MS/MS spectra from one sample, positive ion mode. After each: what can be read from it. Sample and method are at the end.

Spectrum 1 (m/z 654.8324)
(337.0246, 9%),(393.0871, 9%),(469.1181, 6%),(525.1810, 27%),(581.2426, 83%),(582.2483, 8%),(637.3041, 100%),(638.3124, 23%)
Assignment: Unknown. It comes off at 161 s.

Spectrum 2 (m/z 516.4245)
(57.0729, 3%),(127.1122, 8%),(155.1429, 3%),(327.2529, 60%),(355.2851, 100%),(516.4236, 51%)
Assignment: Ion C29H58NO6+, likely [M+NH4]+ of C29H54O6; structure open. It comes off at 205 s.
Annotated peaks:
m/z 127.1122 C8H15O+
m/z 327.2529 C19H35O4+
m/z 355.2851 C21H39O4+
m/z 516.4236 C29H58NO6+ precursor

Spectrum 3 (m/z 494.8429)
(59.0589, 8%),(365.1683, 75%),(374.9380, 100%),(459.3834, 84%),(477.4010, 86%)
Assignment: No confident match or formula. It comes off at 151 s.

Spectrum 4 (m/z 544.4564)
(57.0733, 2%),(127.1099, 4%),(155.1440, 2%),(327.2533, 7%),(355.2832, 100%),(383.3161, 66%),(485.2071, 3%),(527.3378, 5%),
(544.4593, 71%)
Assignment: Ion C31H62NO6+, likely [M+NH4]+ of C31H58O6; structure open. It comes off at 150 s.
Annotated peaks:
m/z 327.2533 C19H35O4+
m/z 355.2832 C21H39O4+
m/z 383.3161 C23H43O4+
m/z 544.4593 C31H62NO6+ precursor

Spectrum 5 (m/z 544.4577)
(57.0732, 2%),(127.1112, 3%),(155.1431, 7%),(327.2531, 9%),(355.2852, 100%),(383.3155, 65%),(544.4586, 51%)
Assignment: Ion C31H62NO6+, likely [M+NH4]+ of C31H58O6; structure open. It comes off at 298 s.
Annotated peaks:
m/z 155.1431 C10H19O+
m/z 327.2531 C19H35O4+
m/z 355.2852 C21H39O4+
m/z 383.3155 C23H43O4+
m/z 544.4586 C31H62NO6+ precursor

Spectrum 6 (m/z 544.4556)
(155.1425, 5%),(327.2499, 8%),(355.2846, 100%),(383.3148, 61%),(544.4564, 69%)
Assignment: Ion C31H62NO6+, likely [M+NH4]+ of C31H58O6; structure open. It comes off at 209 s.
Annotated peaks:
m/z 155.1425 C10H19O+
m/z 355.2846 C21H39O4+
m/z 383.3148 C23H43O4+
m/z 544.4564 C31H62NO6+ precursor

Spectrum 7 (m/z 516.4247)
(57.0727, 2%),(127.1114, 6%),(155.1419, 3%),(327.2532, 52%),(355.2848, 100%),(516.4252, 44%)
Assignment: Ion C29H58NO6+, likely [M+NH4]+ of C29H54O6; structure open. It comes off at 185 s.
Annotated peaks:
m/z 127.1114 C8H15O+
m/z 327.2532 C19H35O4+
m/z 355.2848 C21H39O4+
m/z 516.4252 C29H58NO6+ precursor

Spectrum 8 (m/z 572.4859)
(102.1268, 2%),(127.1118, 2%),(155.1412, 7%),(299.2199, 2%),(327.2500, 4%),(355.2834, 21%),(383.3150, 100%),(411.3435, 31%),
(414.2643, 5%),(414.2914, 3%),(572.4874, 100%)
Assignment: Lipid: TG 30:0 (C33H62O6, [M+NH4]+). It comes off at 210 s.
Annotated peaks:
m/z 355.2834 C21H39O4+
m/z 383.3150 C23H43O4+
m/z 572.4874 C33H66NO6+ precursor

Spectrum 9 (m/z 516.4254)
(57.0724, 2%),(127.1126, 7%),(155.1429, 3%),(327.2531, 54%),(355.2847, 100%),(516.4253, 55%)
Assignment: Ion C29H58NO6+, likely [M+NH4]+ of C29H54O6; structure open. Likely class: Glycerolipids. It comes off at 227 s.
Annotated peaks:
m/z 127.1126 C8H15O+
m/z 327.2531 C19H35O4+
m/z 355.2847 C21H39O4+
m/z 516.4253 C29H58NO6+ precursor

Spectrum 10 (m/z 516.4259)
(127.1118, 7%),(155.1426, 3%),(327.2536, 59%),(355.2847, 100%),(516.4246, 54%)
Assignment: Ion C29H58NO6+, likely [M+NH4]+ of C29H54O6; structure open. Likely class: Glycerolipids. It comes off at 146 s.
Annotated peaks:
m/z 127.1118 C8H15O+
m/z 327.2536 C19H35O4+
m/z 355.2847 C21H39O4+
m/z 516.4246 C29H58NO6+ precursor

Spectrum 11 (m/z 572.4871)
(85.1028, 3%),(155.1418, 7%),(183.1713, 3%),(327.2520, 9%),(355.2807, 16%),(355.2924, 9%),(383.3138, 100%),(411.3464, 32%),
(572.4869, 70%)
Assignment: Level 3: TG 30:0 | C33H62O6 | [M+NH4]+. It comes off at 182 s.
Annotated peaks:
m/z 327.2520 C19H35O4+
m/z 383.3138 C23H43O4+
m/z 411.3464 C25H47O4+
m/z 572.4869 C33H66NO6+ precursor

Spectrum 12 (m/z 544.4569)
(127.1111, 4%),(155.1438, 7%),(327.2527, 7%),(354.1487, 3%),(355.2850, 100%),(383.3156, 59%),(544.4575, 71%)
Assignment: Ion C31H62NO6+, likely [M+NH4]+ of C31H58O6; structure open. It comes off at 192 s.
Annotated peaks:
m/z 155.1438 C10H19O+
m/z 327.2527 C19H35O4+
m/z 355.2850 C21H39O4+
m/z 383.3156 C23H43O4+
m/z 544.4575 C31H62NO6+ precursor

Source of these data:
Organism: Homo sapiens
Method: positive mode
Clinical group: retinal detachment
Material: vitreous body
Data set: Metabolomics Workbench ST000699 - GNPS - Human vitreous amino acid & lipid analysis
